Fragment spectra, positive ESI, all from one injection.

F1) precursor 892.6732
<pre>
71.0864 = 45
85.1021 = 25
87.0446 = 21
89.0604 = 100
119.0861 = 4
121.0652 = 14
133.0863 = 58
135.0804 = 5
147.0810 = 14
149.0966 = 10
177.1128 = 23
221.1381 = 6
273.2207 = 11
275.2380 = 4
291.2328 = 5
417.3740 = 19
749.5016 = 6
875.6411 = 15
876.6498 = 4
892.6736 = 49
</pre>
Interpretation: C48H94NO13+; most likely C48H90O13 as [M+NH4]+. No structure assigned. Confidence 0.91. tR 238 s.
Annotated peaks: 71.0864 C5H11+; 85.1021 C6H13+; 87.0446 C4H7O2+; 119.0861 C9H11+; 121.0652 C8H9O+; 135.0804 C9H11O+; 147.0810 C10H11O+; 149.0966 C10H13O+; 275.2380 C19H31O+; 291.2328 C19H31O2+; 417.3740 C28H49O2+; 892.6736 C48H94NO13+ (precursor)

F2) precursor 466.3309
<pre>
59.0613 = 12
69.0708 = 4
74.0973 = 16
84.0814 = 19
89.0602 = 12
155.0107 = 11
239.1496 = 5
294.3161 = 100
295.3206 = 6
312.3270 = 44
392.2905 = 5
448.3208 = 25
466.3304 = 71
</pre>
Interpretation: C23H49NO6P+; most likely C23H48NO6P as [M+H]+. No structure assigned. Class: Glycerophospholipids. Confidence 0.93. tR 173 s.
Annotated peaks: 69.0708 C5H9+; 74.0973 C4H12N+; 84.0814 C5H10N+; 155.0107 C3H8O5P+; 294.3161 C20H40N+; 312.3270 C20H42NO+; 448.3208 C23H47NO5P+ (loss of H2O); 466.3304 C23H49NO6P+ (precursor)

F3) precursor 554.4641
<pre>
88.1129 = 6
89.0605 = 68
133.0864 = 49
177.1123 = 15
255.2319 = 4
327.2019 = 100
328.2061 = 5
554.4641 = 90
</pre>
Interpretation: C29H64NO8+; most likely C29H60O8 as [M+NH4]+. No structure assigned. Confidence 0.99. tR 113 s.
Annotated peaks: 327.2019 C14H31O8+; 554.4641 C29H64NO8+ (precursor)
Structure candidates for C29H60O8 [M+NH4]+, most likely first: CCCCCCCCCCCCCCCOCCOCCOCCOCCOCCOCCOCCO (24%); CCCCCCCCCCCCCC(C)OCCOCCOCCOCCOCCOCCOCCO (in silico) (6%); something else (70%)

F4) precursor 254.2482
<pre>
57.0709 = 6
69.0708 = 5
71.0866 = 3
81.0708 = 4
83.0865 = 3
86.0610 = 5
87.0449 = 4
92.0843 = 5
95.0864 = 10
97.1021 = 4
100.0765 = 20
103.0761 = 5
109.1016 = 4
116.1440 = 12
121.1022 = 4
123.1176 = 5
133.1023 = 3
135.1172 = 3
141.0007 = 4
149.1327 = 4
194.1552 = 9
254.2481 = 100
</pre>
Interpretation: The ion is C16H32NO+. Confidence 0.96. tR 71 s.
Annotated peaks: 57.0709 C4H9+; 69.0708 C5H9+; 71.0866 C5H11+; 81.0708 C6H9+; 83.0865 C6H11+; 86.0610 C4H8NO+; 95.0864 C7H11+; 97.1021 C7H13+; 100.0765 C5H10NO+; 109.1016 C8H13+; 116.1440 C7H18N+; 121.1022 C9H13+; 123.1176 C9H15+; 133.1023 C10H13+; 135.1172 C10H15+; 254.2481 C16H32NO+ (precursor)

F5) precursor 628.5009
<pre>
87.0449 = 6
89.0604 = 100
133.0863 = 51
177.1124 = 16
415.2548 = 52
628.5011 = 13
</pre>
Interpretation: Ion formula probably C32H70NO10+. Confidence 0.64. tR 125 s.
Annotated peaks: 87.0449 C4H7O2+; 89.0604 C4H9O2+; 133.0863 C6H13O3+; 177.1124 C8H17O4+; 415.2548 C18H39O10+; 628.5011 C32H70NO10+ (precursor)
Structure candidates for C32H66O10 [M+NH4]+, most likely first: CCCCCCCCCCCCCCOCCOCCOCCOCCOCCOCCOCCOCCOCCO (44%); something else (56%)

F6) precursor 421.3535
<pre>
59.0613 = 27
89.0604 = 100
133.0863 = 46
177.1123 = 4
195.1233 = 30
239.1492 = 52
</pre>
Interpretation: C23H49O6+; most likely C23H48O6 as [M+H]+. No structure assigned. Class: Organooxygen compounds. Confidence 0.97. tR 119 s.
Annotated peaks: 195.1233 C8H19O5+
Structure candidates for C23H48O6 [M+H]+, most likely first: 2-[2-[2-[2-(2-tridecoxyethoxy)ethoxy]ethoxy]ethoxy]ethanol, CCCCCCCCCCCCCOCCOCCOCCOCCOCCO (16%); CCCCCCCCCCCC(C)OCCOCCOCCOCCOCCO (in silico) (8%); something else (76%)

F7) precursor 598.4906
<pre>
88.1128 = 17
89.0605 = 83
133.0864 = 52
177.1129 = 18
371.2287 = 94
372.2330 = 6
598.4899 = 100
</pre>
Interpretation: C31H68NO9+; most likely C31H64O9 as [M+NH4]+. No structure assigned. Confidence 0.92. tR 113 s.
Annotated peaks: 371.2287 C16H35O9+; 598.4899 C31H68NO9+ (precursor)
Structure candidates for C31H64O9 [M+NH4]+, most likely first: CCCCCCCCCCCCCCCOCCOCCOCCOCCOCCOCCOCCOCCO (26%); CCCCCCCCCCCCCC(C)OCCOCCOCCOCCOCCOCCOCCOCCO (in silico) (5%); CC(C)CCCC(C)CCCC(C)CCOCCOCCOCCOCCOCCOCCOCCOCCO (4%); something else (65%)

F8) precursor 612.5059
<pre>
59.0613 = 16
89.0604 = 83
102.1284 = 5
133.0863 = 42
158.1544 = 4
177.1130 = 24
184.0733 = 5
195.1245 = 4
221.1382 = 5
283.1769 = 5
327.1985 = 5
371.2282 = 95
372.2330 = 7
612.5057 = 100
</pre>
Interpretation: C32H70NO9+; most likely C32H66O9 as [M+NH4]+. No structure assigned. Confidence 0.93. tR 130 s.
Annotated peaks: 158.1544 C9H20NO+; 195.1245 C8H19O5+; 283.1769 C12H27O7+; 371.2282 C16H35O9+; 612.5057 C32H70NO9+ (precursor)
Structure candidates for C32H66O9 [M+NH4]+, most likely first: CCCCCCCCCCCCCCCCOCCOCCOCCOCCOCCOCCOCCOCCO (49%); CCCCCCCCCCCCCCC(C)OCCOCCOCCOCCOCCOCCOCCOCCO (in silico) (3%); something else (48%)

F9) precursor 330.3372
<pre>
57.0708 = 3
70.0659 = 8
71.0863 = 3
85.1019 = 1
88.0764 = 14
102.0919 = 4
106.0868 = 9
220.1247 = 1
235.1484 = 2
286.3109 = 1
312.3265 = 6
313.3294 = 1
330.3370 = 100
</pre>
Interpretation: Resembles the [M+H]+ spectrum of Lauryldiethanolamine (CCCCCCCCCCCCN(CCO)CCO, m/z 274.2741); the precursor differs by +C4H8. So [M+H]+ of C20H43NO2. Reads as C4H8 more (longer chain). Treat the relationship as a lead only. tR 95 s.
Annotated peaks: 57.0708 C4H9+; 70.0659 C4H8N+; 71.0863 C5H11+; 85.1019 C6H13+; 88.0764 C4H10NO+; 102.0919 C5H12NO+; 106.0868 C4H12NO2+; 286.3109 C18H40NO+ (loss of C2H4O); 330.3370 C20H44NO2+ (precursor)

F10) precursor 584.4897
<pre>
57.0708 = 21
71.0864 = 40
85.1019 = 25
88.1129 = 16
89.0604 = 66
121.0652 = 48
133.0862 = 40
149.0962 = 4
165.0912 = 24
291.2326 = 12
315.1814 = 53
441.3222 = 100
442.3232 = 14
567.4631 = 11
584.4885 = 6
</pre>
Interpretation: C34H66NO6+; most likely C34H62O6 as [M+NH4]+. No structure assigned. Confidence 0.92. tR 277 s.
Annotated peaks: 57.0708 C4H9+; 71.0864 C5H11+; 85.1019 C6H13+; 121.0652 C8H9O+; 149.0962 C10H13O+; 165.0912 C10H13O2+; 291.2326 C19H31O2+; 315.1814 C16H27O6+; 441.3222 C25H45O6+; 567.4631 C34H63O6+ (loss of NH3); 584.4885 C34H66NO6+ (precursor)

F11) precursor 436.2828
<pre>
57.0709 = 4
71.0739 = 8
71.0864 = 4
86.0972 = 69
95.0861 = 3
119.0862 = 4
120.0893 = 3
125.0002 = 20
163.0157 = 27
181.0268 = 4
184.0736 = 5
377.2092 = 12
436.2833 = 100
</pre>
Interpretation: The ion is C21H43NO6P+. This ion alone may not settle the call. Confidence 0.97. tR 64 s.
Annotated peaks: 57.0709 C4H9+; 71.0864 C5H11+; 86.0972 C5H12N+; 95.0861 C7H11+; 119.0862 C9H11+; 125.0002 C2H6O4P+; 163.0157 C5H8O4P+; 181.0268 C5H10O5P+; 184.0736 C5H15NO4P+; 436.2833 C21H43NO6P+ (precursor)

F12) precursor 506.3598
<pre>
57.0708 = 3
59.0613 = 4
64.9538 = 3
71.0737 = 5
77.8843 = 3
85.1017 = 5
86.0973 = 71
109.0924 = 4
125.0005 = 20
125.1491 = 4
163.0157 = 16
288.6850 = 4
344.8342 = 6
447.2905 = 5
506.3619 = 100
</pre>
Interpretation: The ion is C26H53NO6P+. Class: Glycerophospholipids. Confidence 1.00. tR 142 s.
Annotated peaks: 57.0708 C4H9+; 85.1017 C6H13+; 86.0973 C5H12N+; 125.0005 C2H6O4P+; 163.0157 C5H8O4P+; 447.2905 C23H44O6P+ (loss of C3H9N); 506.3619 C26H53NO6P+ (precursor)

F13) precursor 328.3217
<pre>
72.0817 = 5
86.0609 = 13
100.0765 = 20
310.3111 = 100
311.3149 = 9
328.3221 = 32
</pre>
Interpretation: C20H42NO2+; most likely C20H41NO2 as [M+H]+. No structure assigned. Confidence 0.86. tR 123 s.
Annotated peaks: 72.0817 C4H10N+; 86.0609 C4H8NO+; 100.0765 C5H10NO+; 310.3111 C20H40NO+ (loss of H2O); 328.3221 C20H42NO2+ (precursor)

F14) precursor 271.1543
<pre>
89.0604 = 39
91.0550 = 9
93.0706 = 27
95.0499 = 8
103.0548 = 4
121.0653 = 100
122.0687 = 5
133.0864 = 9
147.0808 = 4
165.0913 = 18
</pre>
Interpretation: The ion is C14H23O5+. Class: Phenol ethers. Confidence 1.00. tR 94 s.
Annotated peaks: 89.0604 C4H9O2+; 91.0550 C7H7+; 93.0706 C7H9+; 95.0499 C6H7O+; 103.0548 C8H7+; 121.0653 C8H9O+; 133.0864 C6H13O3+; 147.0808 C10H11O+; 165.0913 C10H13O2+

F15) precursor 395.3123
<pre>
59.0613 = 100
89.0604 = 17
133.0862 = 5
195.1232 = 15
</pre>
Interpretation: The ion is C19H43N2O6+. This ion alone may not settle the call. Confidence 0.97. tR 130 s.
Annotated peaks: 59.0613 C2H7N2+; 89.0604 C4H9O2+; 133.0862 C6H13O3+; 195.1232 C8H19O5+

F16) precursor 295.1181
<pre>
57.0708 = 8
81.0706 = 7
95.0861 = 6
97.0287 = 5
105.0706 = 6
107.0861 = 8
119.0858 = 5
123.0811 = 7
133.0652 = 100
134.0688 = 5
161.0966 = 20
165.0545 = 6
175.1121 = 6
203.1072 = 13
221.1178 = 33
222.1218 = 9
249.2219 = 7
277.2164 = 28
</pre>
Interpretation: The ion is C15H19O6+. Confidence 0.91. tR 67 s.
Annotated peaks: 57.0708 C4H9+; 81.0706 C6H9+; 95.0861 C7H11+; 97.0287 C5H5O2+; 105.0706 C8H9+; 107.0861 C8H11+; 119.0858 C9H11+; 123.0811 C8H11O+; 133.0652 C9H9O+; 161.0966 C11H13O+; 175.1121 C12H15O+; 203.1072 C13H15O2+ (loss of C2H4O4); 221.1178 C13H17O3+ (loss of C2H2O3)

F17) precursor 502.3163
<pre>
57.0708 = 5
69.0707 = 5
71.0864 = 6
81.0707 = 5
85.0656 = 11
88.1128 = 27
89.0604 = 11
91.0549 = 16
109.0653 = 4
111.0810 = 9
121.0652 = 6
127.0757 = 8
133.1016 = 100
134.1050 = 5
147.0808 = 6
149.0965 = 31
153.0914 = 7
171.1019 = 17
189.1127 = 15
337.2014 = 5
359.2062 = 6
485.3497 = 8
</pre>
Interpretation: The ion is C29H44NO6+. Confidence 0.99. tR 110 s.
Annotated peaks: 57.0708 C4H9+; 69.0707 C5H9+; 71.0864 C5H11+; 81.0707 C6H9+; 85.0656 C5H9O+; 91.0549 C7H7+; 109.0653 C7H9O+; 111.0810 C7H11O+; 121.0652 C8H9O+; 127.0757 C7H11O2+; 133.1016 C10H13+; 147.0808 C10H11O+; 149.0965 C10H13O+; 153.0914 C9H13O2+; 171.1019 C9H15O3+; 189.1127 C9H17O4+

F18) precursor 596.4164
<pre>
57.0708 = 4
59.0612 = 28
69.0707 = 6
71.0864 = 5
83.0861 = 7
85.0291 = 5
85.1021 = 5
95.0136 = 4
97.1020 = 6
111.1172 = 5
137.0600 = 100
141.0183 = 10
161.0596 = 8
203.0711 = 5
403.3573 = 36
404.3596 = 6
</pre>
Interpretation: C33H58NO8+; most likely C33H54O8 as [M+NH4]+. No structure assigned. Confidence 0.97. tR 216 s.
Annotated peaks: 57.0708 C4H9+; 69.0707 C5H9+; 71.0864 C5H11+; 83.0861 C6H11+; 85.0291 C4H5O2+; 85.1021 C6H13+; 95.0136 C5H3O2+; 97.1020 C7H13+; 111.1172 C8H15+; 137.0600 C8H9O2+; 141.0183 C6H5O4+; 203.0711 C12H11O3+

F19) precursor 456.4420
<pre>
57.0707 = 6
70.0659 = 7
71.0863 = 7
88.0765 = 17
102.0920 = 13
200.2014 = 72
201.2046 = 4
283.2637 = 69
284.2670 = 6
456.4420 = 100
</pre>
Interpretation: Ion formula probably C28H58NO3+. Confidence 0.89. tR 239 s.
Annotated peaks: 57.0707 C4H9+; 71.0863 C5H11+; 200.2014 C12H26NO+; 283.2637 C18H35O2+; 456.4420 C28H58NO3+ (precursor)

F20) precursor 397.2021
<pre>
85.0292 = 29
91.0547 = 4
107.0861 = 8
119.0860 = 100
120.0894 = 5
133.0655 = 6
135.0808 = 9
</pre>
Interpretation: The ion is C24H29O5+. Confidence 0.96. tR 66 s.
Annotated peaks: 85.0292 C4H5O2+; 91.0547 C7H7+; 107.0861 C8H11+; 119.0860 C9H11+; 133.0655 C9H9O+; 135.0808 C9H11O+
Structure candidates for C24H30O6 [M+H-H2O]+, most likely first: Dimethyldibenzylidene sorbitol, Cc1ccc(C2OC3COC(c4ccc(C)c(C)c4)OC3C(C(O)CO)O2)cc1C (21%); Cc1ccc(C)c(C2OC3COC(c4cc(C)ccc4C)OC3C(C(O)CO)O2)c1 (7%); something else (72%)

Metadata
Organism or sample type: Homo sapiens
Preparation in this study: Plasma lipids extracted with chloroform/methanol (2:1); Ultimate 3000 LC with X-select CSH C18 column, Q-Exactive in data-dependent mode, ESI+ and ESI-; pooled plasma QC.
This injection: extract: chloroform/methanol (2:1); method: positive mode (ESI+); material: plasma
Dataset: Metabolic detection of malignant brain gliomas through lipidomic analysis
